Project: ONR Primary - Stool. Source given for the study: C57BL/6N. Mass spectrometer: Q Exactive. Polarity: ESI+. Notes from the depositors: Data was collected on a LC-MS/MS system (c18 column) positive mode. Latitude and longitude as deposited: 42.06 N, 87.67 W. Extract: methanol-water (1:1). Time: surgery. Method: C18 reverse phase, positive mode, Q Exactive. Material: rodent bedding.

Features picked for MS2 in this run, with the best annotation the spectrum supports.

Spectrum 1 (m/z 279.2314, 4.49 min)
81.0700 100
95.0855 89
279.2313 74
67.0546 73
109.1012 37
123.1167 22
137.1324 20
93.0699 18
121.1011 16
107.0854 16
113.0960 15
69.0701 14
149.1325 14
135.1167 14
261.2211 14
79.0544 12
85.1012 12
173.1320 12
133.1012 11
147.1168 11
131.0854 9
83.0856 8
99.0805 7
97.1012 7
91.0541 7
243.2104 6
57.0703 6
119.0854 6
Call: The ion is C18H31O2+. Class: Fatty Acyls. Confidence 1.00.

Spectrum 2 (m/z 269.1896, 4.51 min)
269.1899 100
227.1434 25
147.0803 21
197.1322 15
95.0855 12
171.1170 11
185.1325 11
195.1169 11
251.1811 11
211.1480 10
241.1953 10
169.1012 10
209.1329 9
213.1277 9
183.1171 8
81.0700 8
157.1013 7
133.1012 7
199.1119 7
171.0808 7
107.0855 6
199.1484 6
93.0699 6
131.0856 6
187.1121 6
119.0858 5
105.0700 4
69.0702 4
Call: The ion is C19H25O+. Confidence 1.00.

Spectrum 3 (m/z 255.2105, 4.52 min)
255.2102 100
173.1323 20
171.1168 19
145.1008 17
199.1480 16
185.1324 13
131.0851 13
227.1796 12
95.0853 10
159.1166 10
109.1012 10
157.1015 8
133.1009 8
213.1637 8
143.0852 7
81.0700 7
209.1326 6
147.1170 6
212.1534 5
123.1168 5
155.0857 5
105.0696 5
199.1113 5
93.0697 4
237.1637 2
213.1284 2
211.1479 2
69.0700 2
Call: The ion is C19H27+. Confidence 1.00.

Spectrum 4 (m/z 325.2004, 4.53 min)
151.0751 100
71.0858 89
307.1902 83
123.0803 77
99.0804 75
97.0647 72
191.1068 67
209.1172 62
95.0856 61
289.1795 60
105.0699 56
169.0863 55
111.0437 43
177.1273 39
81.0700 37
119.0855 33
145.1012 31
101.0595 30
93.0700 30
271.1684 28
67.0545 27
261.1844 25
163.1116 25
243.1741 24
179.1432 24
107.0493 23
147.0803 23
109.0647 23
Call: The ion is C18H29O5+. Confidence 1.00.

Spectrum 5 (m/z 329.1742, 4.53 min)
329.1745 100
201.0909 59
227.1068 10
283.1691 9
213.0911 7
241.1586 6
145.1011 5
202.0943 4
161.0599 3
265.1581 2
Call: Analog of 1,4a-dimethyl-9-oxo-7-propan-2-yl-3,4,10,10a-tetrahydro-2H-phenanthrene-1-carboxylic acid (CC(C)c1ccc2c(c1)C(=O)CC1C(C)(C(=O)O)CCCC21C); mass difference +13.9793, +O -H2. That gives C20H24O4 ([M+H]+). Most simply CH2 oxidized to a carbonyl, position undetermined. The link is tentative.

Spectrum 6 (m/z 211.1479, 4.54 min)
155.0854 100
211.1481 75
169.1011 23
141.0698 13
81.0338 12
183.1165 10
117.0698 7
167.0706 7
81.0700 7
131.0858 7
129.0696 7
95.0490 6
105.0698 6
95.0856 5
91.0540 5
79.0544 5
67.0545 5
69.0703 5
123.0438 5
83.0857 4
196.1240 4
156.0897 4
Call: The ion is C16H19+. Confidence 0.98.

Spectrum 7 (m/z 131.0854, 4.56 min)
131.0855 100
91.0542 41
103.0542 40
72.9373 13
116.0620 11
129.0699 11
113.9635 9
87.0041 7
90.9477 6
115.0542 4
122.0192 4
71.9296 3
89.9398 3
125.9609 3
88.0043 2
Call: The ion is C10H11+. Confidence 0.94.

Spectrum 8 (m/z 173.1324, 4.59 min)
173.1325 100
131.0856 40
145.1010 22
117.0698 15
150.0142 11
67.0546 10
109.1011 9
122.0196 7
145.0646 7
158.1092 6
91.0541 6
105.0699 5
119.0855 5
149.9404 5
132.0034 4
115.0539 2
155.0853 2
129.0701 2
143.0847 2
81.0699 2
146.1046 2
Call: The ion is C13H17+. Confidence 1.00.
Structure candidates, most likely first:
- 4,6,7-trimethyl-1,2,3,4-tetrahydronaphthalen-1-ol, Cc1cc2c(cc1C)C(O)CCC2C as [M+H-H2O]+, p=10%
- 2,2,4,7-tetramethyl-1,3-dihydroinden-1-ol, Cc1ccc(C)c2c1CC(C)(C)C2O as [M+H-H2O]+, p=4%
- 1,1,6-Trimethyl-1,2-dihydronaphthalene, Cc1ccc2c(c1)C=CCC2(C)C as [M+H]+, p=3%
- not listed, p=83%

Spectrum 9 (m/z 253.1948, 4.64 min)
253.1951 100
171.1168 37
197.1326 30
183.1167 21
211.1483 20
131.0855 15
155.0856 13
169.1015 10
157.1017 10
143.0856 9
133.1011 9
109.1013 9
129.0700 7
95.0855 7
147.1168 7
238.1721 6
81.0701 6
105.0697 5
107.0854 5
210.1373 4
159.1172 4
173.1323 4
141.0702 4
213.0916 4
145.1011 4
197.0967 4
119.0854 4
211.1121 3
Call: The ion is C19H25+. Confidence 1.00.

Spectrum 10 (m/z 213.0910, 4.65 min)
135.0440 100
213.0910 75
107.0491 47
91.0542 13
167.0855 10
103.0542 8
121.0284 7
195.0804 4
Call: The ion is C14H13O2+. Class: Stilbenes. Confidence 1.00.

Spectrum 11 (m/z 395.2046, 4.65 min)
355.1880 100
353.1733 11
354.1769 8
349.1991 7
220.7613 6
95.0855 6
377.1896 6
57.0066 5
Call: Unassigned.

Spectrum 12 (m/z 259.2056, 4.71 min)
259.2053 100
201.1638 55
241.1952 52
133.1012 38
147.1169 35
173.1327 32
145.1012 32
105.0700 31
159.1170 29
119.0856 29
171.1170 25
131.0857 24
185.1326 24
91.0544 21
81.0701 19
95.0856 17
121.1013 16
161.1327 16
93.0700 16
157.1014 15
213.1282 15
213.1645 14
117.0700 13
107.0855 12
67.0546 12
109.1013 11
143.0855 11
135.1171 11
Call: The ion is C18H27O+. Confidence 1.00.

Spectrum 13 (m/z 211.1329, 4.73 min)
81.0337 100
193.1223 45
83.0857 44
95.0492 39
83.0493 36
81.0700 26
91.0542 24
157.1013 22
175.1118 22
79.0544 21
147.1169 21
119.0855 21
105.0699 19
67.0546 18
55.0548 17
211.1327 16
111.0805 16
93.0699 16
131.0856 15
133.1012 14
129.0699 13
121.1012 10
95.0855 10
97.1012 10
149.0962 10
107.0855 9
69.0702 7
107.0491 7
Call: The ion is C12H19O3+. Confidence 1.00.

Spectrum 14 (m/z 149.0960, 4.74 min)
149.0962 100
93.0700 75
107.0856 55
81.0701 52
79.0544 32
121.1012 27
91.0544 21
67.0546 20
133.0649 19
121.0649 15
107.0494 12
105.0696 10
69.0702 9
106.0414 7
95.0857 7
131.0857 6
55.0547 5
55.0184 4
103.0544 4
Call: The ion is C10H13O+. Confidence 1.00.

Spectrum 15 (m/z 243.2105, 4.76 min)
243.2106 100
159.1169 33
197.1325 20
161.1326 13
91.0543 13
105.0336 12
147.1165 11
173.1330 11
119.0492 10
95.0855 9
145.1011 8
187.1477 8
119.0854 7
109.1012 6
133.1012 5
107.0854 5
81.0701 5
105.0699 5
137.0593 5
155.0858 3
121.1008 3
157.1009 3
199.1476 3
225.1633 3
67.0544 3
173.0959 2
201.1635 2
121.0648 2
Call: The ion is C18H27+. Confidence 0.98.

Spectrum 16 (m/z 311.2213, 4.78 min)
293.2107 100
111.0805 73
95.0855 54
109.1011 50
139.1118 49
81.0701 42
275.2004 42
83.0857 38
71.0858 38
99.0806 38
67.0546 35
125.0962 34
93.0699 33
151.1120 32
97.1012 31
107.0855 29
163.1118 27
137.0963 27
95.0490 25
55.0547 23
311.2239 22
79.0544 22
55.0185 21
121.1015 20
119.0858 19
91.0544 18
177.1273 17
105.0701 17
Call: The ion is C18H31O4+. Confidence 1.00.

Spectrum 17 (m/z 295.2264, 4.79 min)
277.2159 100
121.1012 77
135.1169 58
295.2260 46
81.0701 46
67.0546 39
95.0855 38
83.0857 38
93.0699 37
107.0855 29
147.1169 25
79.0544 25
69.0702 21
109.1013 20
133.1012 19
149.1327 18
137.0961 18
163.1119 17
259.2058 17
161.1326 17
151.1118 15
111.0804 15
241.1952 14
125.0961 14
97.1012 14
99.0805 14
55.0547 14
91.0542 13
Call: The ion is C18H31O3+. Confidence 1.00.

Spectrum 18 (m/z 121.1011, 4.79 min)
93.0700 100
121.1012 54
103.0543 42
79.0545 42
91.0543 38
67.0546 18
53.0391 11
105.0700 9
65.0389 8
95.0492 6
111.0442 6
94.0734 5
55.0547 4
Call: The ion is C9H13+. Confidence 1.00.

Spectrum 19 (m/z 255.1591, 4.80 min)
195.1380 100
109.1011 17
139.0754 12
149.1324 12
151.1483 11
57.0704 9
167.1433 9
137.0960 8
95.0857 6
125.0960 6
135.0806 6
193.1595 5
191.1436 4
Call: Ion C14H23O4+, likely [M+H]+ of C14H22O4; structure open. Confidence 0.90.

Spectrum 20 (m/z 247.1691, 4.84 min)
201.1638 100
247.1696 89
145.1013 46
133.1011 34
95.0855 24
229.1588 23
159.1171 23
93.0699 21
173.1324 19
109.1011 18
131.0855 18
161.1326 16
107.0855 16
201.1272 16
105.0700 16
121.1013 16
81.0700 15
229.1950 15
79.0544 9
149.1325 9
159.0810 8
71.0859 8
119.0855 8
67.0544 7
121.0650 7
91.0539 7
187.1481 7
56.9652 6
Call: The ion is C16H23O2+. Confidence 1.00.

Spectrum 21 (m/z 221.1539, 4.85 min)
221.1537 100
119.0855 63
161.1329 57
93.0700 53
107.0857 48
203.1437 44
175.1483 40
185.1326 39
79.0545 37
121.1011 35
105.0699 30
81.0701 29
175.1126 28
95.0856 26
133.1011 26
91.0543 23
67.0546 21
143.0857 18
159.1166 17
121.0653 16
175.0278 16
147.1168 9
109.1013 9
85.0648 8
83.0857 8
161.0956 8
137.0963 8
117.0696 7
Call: The ion is C14H21O2+. Confidence 1.00.

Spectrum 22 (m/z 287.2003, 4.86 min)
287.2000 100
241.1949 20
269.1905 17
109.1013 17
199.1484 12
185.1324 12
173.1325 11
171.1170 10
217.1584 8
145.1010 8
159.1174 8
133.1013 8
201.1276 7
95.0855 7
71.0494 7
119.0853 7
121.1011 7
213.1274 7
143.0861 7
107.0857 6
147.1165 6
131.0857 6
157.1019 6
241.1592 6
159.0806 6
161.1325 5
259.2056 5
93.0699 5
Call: The ion is C19H27O2+. Confidence 1.00.
